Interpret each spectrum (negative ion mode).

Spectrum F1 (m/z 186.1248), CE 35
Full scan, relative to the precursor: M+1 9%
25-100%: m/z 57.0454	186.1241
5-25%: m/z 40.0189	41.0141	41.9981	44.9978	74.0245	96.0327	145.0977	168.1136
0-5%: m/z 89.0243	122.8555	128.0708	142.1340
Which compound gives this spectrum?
Ion formula C8H16N3O2-; adduct and structure open. Class: Carboxylic acids and derivatives. RT 9.1 min.
Assigned peaks: 186.1241 = C8H16N3O2- precursor; 168.1136 = C8H14N3O-; 145.0977 = C6H13N2O2-; 142.1340 = C7H16N3-; 128.0708 = C6H10NO2-; 96.0327 = C4H4N2O-•; 74.0245 = C2H4NO2-; 57.0454 = C2H5N2-; 44.9978 = CHO2-; 41.9981 = CNO-; 40.0189 = C2H2N-

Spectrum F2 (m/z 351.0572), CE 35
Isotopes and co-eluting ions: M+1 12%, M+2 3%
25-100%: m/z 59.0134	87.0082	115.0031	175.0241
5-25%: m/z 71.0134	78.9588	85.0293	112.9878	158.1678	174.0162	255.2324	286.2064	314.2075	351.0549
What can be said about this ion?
Ion formula C12H15O12-; adduct and structure open. Class: Dihydrofurans. RT 9.1 min.
Assigned peaks: 351.0549 = C12H15O12- precursor; 175.0241 = C6H7O6-; 174.0162 = C6H6O6-•; 115.0031 = C4H3O4-; 112.9878 = C4HO4-; 87.0082 = C3H3O3-; 85.0293 = C4H5O2-; 71.0134 = C3H3O2-; 59.0134 = C2H3O2-

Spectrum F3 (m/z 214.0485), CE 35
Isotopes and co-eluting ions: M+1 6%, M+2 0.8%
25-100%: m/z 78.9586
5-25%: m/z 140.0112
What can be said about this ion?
Ion formula C5H13NO6P-; adduct and structure open. Class: Glycerophospholipids. RT 8.7 min.
Assigned peaks: 140.0112 = C2H7NO4P-; 78.9586 = O3P-

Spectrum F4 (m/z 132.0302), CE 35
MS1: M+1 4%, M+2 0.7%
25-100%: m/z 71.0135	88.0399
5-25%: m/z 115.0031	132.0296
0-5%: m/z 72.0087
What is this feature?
Ion formula C4H6NO4-; adduct and structure open. Class: Carboxylic acids and derivatives. RT 9.0 min.
Assigned peaks: 132.0296 = C4H6NO4- precursor; 115.0031 = C4H3O4-; 88.0399 = C3H6NO2-; 72.0087 = C2H2NO2-; 71.0135 = C3H3O2-

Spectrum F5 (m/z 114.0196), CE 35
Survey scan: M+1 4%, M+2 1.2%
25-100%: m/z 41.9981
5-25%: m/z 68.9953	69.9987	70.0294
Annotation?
Ion formula C4H4NO3-; adduct and structure open. RT 8.6 min.
Assigned peaks: 70.0294 = C3H4NO-; 41.9981 = CNO-

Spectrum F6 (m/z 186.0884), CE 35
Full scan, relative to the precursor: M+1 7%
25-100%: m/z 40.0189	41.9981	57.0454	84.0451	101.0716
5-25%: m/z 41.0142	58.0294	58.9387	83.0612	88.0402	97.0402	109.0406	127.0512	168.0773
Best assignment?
C7H12N3O3-; most likely C7H13N3O3 as [M-H]-. No structure assigned. Class: Carboxylic acids and derivatives. RT 8.1 min.
Assigned peaks: 168.0773 = C7H10N3O2-; 127.0512 = C5H7N2O2-; 109.0406 = C5H5N2O-; 101.0716 = C4H9N2O-; 97.0402 = C4H5N2O-; 88.0402 = C3H6NO2-; 84.0451 = C4H6NO-; 83.0612 = C4H7N2-; 58.0294 = C2H4NO-; 57.0454 = C2H5N2-; 41.9981 = CNO-; 40.0189 = C2H2N-
Possible structures for C7H13N3O3 [M-H]- (probability): 0.08 5-amino-2-(1-aminoethylideneamino)-5-oxopentanoic acid, CC(N)=NC(CCC(N)=O)C(=O)O; 0.06 CC(=N)NC(=O)CCC(N)C(=O)O (in silico); 0.03 CC(N)=NCC(=O)NC(C)C(=O)O (in silico); 0.83 something else

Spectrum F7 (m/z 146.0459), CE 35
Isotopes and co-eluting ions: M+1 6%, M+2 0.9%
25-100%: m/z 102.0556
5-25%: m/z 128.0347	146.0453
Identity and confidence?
Ion formula C5H8NO4-; adduct and structure open. Class: Carboxylic acids and derivatives. RT 8.9 min.
Assigned peaks: 146.0453 = C5H8NO4- precursor; 128.0347 = C5H6NO3-; 102.0556 = C4H8NO2-

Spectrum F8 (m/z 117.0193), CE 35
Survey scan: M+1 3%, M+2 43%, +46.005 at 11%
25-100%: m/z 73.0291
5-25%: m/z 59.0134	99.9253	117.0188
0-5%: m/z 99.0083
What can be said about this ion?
C4H5O4-; most likely C4H6O4 as [M-H]-. No structure assigned. RT 8.5 min.
Assigned peaks: 117.0188 = C4H5O4- precursor; 99.0083 = C4H3O3-; 73.0291 = C3H5O2-; 59.0134 = C2H3O2-
Possible structures for C4H6O4 [M-H]- (probability): 0.37 Succinic acid, O=C(O)CCC(=O)O; 0.63 something else

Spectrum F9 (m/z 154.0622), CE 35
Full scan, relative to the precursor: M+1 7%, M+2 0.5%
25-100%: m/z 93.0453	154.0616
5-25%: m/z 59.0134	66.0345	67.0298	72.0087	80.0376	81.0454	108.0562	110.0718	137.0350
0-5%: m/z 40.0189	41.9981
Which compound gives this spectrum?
Level 2: histidine | C6H9N3O2 | [M-H]- | NC(Cc1cnc[nH]1)C(=O)O Stereochemistry is not determined. Class: Organic acids and derivatives / Carboxylic acids and derivatives. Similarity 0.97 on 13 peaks. RT 8.9 min.
Assigned peaks: 154.0616 = C6H8N3O2- precursor; 137.0350 = C6H5N2O2-; 110.0718 = C5H8N3-; 108.0562 = C5H6N3-; 93.0453 = C5H5N2-; 81.0454 = C4H5N2- (*Cc1cnc[nH]1); 80.0376 = C4H4N2-•; 72.0087 = C2H2NO2-; 67.0298 = C3H3N2-; 66.0345 = C4H4N-

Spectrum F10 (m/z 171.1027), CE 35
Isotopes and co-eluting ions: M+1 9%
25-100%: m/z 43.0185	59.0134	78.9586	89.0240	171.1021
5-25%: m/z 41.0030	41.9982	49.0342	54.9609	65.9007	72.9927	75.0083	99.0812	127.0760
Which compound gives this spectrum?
Ion formula C9H15O3-; adduct and structure open. RT 8.8 min.
Assigned peaks: 171.1021 = C9H15O3- precursor; 127.0760 = C7H11O2-; 99.0812 = C6H11O-; 89.0240 = C3H5O3-; 75.0083 = C2H3O3-; 72.9927 = C2HO3-; 59.0134 = C2H3O2-; 43.0185 = C2H3O-; 41.0030 = C2HO-

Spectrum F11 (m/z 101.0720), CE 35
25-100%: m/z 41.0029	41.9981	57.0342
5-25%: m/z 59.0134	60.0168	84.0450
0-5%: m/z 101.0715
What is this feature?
C4H9N2O-; most likely C4H10N2O as [M-H]-. No structure assigned. RT 8.5 min.
Assigned peaks: 101.0715 = C4H9N2O- precursor; 84.0450 = C4H6NO-; 57.0342 = C3H5O-; 41.9981 = CNO-; 41.0029 = C2HO-

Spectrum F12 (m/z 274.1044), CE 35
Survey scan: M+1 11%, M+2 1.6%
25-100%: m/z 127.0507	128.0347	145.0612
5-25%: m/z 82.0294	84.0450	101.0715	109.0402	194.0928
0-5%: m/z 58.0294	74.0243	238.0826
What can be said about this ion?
Ion formula C10H16N3O6-; adduct and structure open. Class: Carboxylic acids and derivatives. RT 9.2 min.
Assigned peaks: 238.0826 = C10H12N3O4-; 194.0928 = C9H12N3O2-; 145.0612 = C5H9N2O3-; 128.0347 = C5H6NO3-; 127.0507 = C5H7N2O2-; 109.0402 = C5H5N2O-; 101.0715 = C4H9N2O-; 84.0450 = C4H6NO-; 82.0294 = C4H4NO-; 74.0243 = C2H4NO2-; 58.0294 = C2H4NO-

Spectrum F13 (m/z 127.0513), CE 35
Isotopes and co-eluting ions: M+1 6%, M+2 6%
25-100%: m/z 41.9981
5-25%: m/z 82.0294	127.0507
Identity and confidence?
Ion formula C5H7N2O2-; adduct and structure open. RT 8.5 min.
Assigned peaks: 127.0507 = C5H7N2O2- precursor; 82.0294 = C4H4NO-; 41.9981 = CNO-

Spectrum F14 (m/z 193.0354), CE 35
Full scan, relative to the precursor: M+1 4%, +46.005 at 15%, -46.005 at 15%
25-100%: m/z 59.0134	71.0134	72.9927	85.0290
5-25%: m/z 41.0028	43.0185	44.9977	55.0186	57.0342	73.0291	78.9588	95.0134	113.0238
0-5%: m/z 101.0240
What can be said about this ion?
Ion formula C6H9O7-; adduct and structure open. Class: Organooxygen compounds. RT 8.8 min.
Assigned peaks: 113.0238 = C5H5O3-; 101.0240 = C4H5O3-; 95.0134 = C5H3O2-; 85.0290 = C4H5O2-; 73.0291 = C3H5O2-; 72.9927 = C2HO3-; 71.0134 = C3H3O2-; 59.0134 = C2H3O2-; 57.0342 = C3H5O-; 55.0186 = C3H3O-; 44.9977 = CHO2-; 43.0185 = C2H3O-; 41.0028 = C2HO-

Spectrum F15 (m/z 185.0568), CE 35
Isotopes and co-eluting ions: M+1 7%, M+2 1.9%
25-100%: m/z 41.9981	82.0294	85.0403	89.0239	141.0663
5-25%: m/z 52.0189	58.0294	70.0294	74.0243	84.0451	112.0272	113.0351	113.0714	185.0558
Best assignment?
Ion formula C7H9N2O4-; adduct and structure open. Class: Carboxylic acids and derivatives. RT 9.2 min.
Assigned peaks: 185.0558 = C7H9N2O4- precursor; 141.0663 = C6H9N2O2-; 113.0714 = C5H9N2O-; 113.0351 = C4H5N2O2-; 112.0272 = C4H4N2O2-•; 89.0239 = C3H5O3-; 85.0403 = C3H5N2O-; 84.0451 = C4H6NO-; 82.0294 = C4H4NO-; 74.0243 = C2H4NO2-; 70.0294 = C3H4NO-; 58.0294 = C2H4NO-; 52.0189 = C3H2N-; 41.9981 = CNO-

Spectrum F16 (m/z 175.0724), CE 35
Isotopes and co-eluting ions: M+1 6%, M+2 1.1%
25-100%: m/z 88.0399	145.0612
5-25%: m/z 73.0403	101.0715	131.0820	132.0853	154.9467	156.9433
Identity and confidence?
C6H11N2O4-; most likely C6H12N2O4 as [M-H]-. No structure assigned. Class: Carboxylic acids and derivatives. RT 8.7 min.
Assigned peaks: 145.0612 = C5H9N2O3-; 131.0820 = C5H11N2O2-; 101.0715 = C4H9N2O-; 88.0399 = C3H6NO2-; 73.0403 = C2H5N2O-
Possible structures for C6H12N2O4 [M-H]- (probability): 0.47 H-ser-ala-oh, CC(NC(=O)C(N)CO)C(=O)O; 0.53 something else

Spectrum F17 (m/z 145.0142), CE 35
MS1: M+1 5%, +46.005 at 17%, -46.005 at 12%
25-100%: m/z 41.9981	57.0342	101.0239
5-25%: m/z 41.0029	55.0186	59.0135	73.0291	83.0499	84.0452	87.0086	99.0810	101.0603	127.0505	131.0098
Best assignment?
Ion formula C5H5O5-; adduct and structure open. RT 8.3 min.
Assigned peaks: 101.0239 = C4H5O3-; 87.0086 = C3H3O3-; 73.0291 = C3H5O2-; 59.0135 = C2H3O2-; 57.0342 = C3H5O-; 55.0186 = C3H3O-; 41.0029 = C2HO-

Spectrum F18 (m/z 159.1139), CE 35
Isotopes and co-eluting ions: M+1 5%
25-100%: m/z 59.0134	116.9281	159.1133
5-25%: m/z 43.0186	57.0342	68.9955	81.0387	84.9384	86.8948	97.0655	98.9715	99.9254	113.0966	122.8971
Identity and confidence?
C7H15N2O2-; most likely C7H16N2O2 as [M-H]-. No structure assigned. RT 9.2 min.
Assigned peaks: 159.1133 = C7H15N2O2- precursor; 97.0655 = C6H9O-; 59.0134 = C2H3O2-; 57.0342 = C3H5O-; 43.0186 = C2H3O-

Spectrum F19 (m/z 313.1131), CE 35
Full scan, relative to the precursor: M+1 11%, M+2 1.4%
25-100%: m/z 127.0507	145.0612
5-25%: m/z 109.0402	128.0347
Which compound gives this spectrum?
Ion formula C10H18N4NaO6-; adduct and structure open. Another ion of the same compound would help confirm this. RT 8.5 min.
Assigned peaks: 145.0612 = C5H9N2O3-; 128.0347 = C5H6NO3-; 127.0507 = C5H7N2O2-; 109.0402 = C5H5N2O-

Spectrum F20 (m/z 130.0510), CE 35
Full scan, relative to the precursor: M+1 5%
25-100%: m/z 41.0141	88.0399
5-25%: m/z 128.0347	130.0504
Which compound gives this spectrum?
Ion formula C5H8NO3-; adduct and structure open. Class: Carboxylic acids and derivatives. RT 8.0 min.
Assigned peaks: 130.0504 = C5H8NO3- precursor; 88.0399 = C3H6NO2-

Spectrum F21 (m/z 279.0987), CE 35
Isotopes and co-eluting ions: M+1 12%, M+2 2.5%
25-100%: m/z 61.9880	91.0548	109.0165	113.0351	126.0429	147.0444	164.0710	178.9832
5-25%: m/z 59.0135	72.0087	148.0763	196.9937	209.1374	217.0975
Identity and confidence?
C13H16N2O5, [M-H]-: Asp-Phe or an isomer (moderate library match). NC(CC(=O)O)C(=O)NC(Cc1ccccc1)C(=O)O. Compound class: Carboxylic acids and derivatives. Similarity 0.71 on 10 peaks. RT 8.4 min.
Assigned peaks: 217.0975 = C12H13N2O2-; 164.0710 = C9H10NO2-; 148.0763 = C9H10NO-; 147.0444 = C9H7O2-; 126.0429 = C5H6N2O2-•; 113.0351 = C4H5N2O2-; 109.0165 = C5H3NO2-•; 91.0548 = C7H7-; 72.0087 = C2H2NO2-

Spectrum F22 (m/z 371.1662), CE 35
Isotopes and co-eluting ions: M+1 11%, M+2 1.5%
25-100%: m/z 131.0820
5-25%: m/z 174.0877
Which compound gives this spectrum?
Ion formula C12H24N6NaO6-; adduct and structure open. Another ion of the same compound would help confirm this. RT 8.7 min.
Assigned peaks: 174.0877 = C6H12N3O3-; 131.0820 = C5H11N2O2-

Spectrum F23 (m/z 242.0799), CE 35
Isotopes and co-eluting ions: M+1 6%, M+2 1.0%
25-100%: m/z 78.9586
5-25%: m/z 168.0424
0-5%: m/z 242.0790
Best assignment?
C7H17NO6P-; most likely C7H18NO6P as [M-H]-. No structure assigned. RT 8.5 min.
Assigned peaks: 242.0790 = C7H17NO6P- precursor; 168.0424 = C4H11NO4P-; 78.9586 = O3P-
Possible structures for C7H18NO6P [M-H]- (probability): 0.30 CN(C)CCOP(=O)(O)OCC(O)CO; 0.03 NCCCCOP(=O)(O)OCC(O)CO (in silico); 0.67 something else

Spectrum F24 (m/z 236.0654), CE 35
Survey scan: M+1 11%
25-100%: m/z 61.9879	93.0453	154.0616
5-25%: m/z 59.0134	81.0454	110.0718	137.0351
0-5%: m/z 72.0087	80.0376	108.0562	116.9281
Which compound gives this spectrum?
Ion formula C8H11N3NaO4-; adduct and structure open. Class: Carboxylic acids and derivatives. Another ion of the same compound would help confirm this. RT 8.8 min.
Assigned peaks: 154.0616 = C6H8N3O2-; 137.0351 = C6H5N2O2-; 110.0718 = C5H8N3-; 108.0562 = C5H6N3-; 93.0453 = C5H5N2-; 81.0454 = C4H5N2-; 72.0087 = C2H2NO2-; 59.0134 = C2H3O2-

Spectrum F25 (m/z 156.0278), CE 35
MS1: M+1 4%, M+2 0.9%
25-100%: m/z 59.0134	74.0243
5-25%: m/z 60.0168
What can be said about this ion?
Ion formula C4H7NNaO4-; adduct and structure open. Another ion of the same compound would help confirm this. RT 8.3 min.
Assigned peaks: 74.0243 = C2H4NO2-; 59.0134 = C2H3O2-

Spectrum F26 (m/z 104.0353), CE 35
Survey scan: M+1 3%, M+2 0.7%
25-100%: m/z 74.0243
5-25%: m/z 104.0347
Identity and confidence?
Best structure, with high confidence: SERINE, NC(CO)C(=O)O (C3H7NO3, [M-H]-). Class: Carboxylic acids and derivatives. RT 8.5 min.
Assigned peaks: 104.0347 = C3H6NO3- precursor; 74.0243 = C2H4NO2- glycinate
Possible structures for C3H7NO3 [M-H]- (probability): 0.91 SERINE, NC(CO)C(=O)O; 0.09 something else

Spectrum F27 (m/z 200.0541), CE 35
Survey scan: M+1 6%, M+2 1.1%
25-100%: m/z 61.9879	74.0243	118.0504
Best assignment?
Ion formula C6H11NNaO5-; adduct and structure open. Another ion of the same compound would help confirm this. RT 8.1 min.
Assigned peaks: 118.0504 = C4H8NO3-; 74.0243 = C2H4NO2-

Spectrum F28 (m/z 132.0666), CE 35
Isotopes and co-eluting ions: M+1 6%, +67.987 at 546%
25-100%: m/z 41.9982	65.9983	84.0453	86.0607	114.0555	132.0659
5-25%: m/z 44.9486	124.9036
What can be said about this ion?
Ion formula C5H10NO3-; adduct and structure open. RT 8.3 min.
Assigned peaks: 132.0659 = C5H10NO3- precursor; 114.0555 = C5H8NO2-; 86.0607 = C4H8NO-; 84.0453 = C4H6NO-; 65.9983 = C3NO-; 41.9982 = CNO-

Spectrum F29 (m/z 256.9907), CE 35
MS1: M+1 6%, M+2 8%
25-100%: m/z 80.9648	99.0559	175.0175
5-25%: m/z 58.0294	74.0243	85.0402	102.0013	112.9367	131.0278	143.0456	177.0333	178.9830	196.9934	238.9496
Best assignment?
Ion formula C5H9N2O6S2-; adduct and structure open. Class: Carboxylic acids and derivatives. RT 8.3 min.
Assigned peaks: 177.0333 = C5H9N2O3S-; 175.0175 = C5H7N2O3S-; 143.0456 = C5H7N2O3-; 131.0278 = C4H7N2OS-; 112.9367 = HO3S2-; 102.0013 = C3H4NOS-; 99.0559 = C4H7N2O-; 85.0402 = C3H5N2O-; 80.9648 = HO3S-; 74.0243 = C2H4NO2-; 58.0294 = C2H4NO-

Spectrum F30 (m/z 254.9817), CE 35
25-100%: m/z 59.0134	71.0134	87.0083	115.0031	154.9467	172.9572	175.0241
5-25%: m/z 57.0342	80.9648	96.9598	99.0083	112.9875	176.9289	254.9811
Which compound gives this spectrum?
C6H7O9S-; most likely C6H8O9S as [M-H]-. No structure assigned. RT 8.8 min.
Assigned peaks: 254.9811 = C6H7O9S- precursor; 175.0241 = C6H7O6-; 115.0031 = C4H3O4-; 112.9875 = C4HO4-; 99.0083 = C4H3O3-; 96.9598 = HO4S-; 87.0083 = C3H3O3-; 80.9648 = HO3S-; 71.0134 = C3H3O2-; 59.0134 = C2H3O2-; 57.0342 = C3H5O-
Possible structures for C6H8O9S [M-H]- (probability): 0.11 Ascorbic acid 3-sulfate, O=C1OC(C(O)CO)C(OS(=O)(=O)O)=C1O; 0.11 ascorbic acid 2-sulfate, O=C1OC(C(O)CO)C(O)=C1OS(=O)(=O)O; 0.78 something else

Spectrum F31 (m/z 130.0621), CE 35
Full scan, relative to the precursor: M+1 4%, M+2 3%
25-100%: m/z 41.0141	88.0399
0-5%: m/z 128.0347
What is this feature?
Ion formula C4H8N3O2-; adduct and structure open. Class: Carboxylic acids and derivatives. RT 8.0 min.
Assigned peaks: 88.0399 = C3H6NO2-

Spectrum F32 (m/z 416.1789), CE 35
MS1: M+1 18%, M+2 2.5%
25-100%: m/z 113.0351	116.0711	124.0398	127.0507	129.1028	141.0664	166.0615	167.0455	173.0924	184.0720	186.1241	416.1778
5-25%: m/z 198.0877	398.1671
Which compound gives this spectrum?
C16H26N5O8-; most likely C16H27N5O8 as [M-H]-. No structure assigned. Class: Polypeptides. RT 9.0 min.
Assigned peaks: 416.1778 = C16H26N5O8- precursor; 398.1671 = C16H24N5O7-; 198.0877 = C8H12N3O3-; 186.1241 = C8H16N3O2-; 184.0720 = C7H10N3O3-; 173.0924 = C7H13N2O3-; 167.0455 = C7H7N2O3-; 166.0615 = C7H8N3O2-; 141.0664 = C6H9N2O2-; 129.1028 = C6H13N2O-; 127.0507 = C5H7N2O2-; 124.0398 = C6H6NO2-; 116.0711 = C5H10NO2-; 113.0351 = C4H5N2O2-
Possible structures for C16H27N5O8 [M-H]- (probability): 0.14 CC(C)C(NC(=O)CNC(=O)CNC(=O)CNC(=O)C(N)CCC(=O)O)C(=O)O (in silico); 0.86 something else

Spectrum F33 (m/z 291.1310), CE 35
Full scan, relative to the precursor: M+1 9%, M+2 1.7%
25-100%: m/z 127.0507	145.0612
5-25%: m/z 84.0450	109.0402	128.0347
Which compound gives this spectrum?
Ion formula C10H19N4O6-; adduct and structure open. Class: Carboxylic acids and derivatives. RT 8.5 min.
Assigned peaks: 145.0612 = C5H9N2O3-; 128.0347 = C5H6NO3-; 127.0507 = C5H7N2O2-; 109.0402 = C5H5N2O-; 84.0450 = C4H6NO-

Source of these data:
Species: Homo sapiens
Mass spectrometer: Thermo Orbitrap Fusion Lumos Tribrid
This injection: treatment: CD19 CAR T cell therapy; material: bone marrow serum; time: day 28 after CAR T infusion; clinical group: leukemia, long-term responder to CD19 CAR T therapy; method: HILIC negative; outcome: Long-term responders
Dataset: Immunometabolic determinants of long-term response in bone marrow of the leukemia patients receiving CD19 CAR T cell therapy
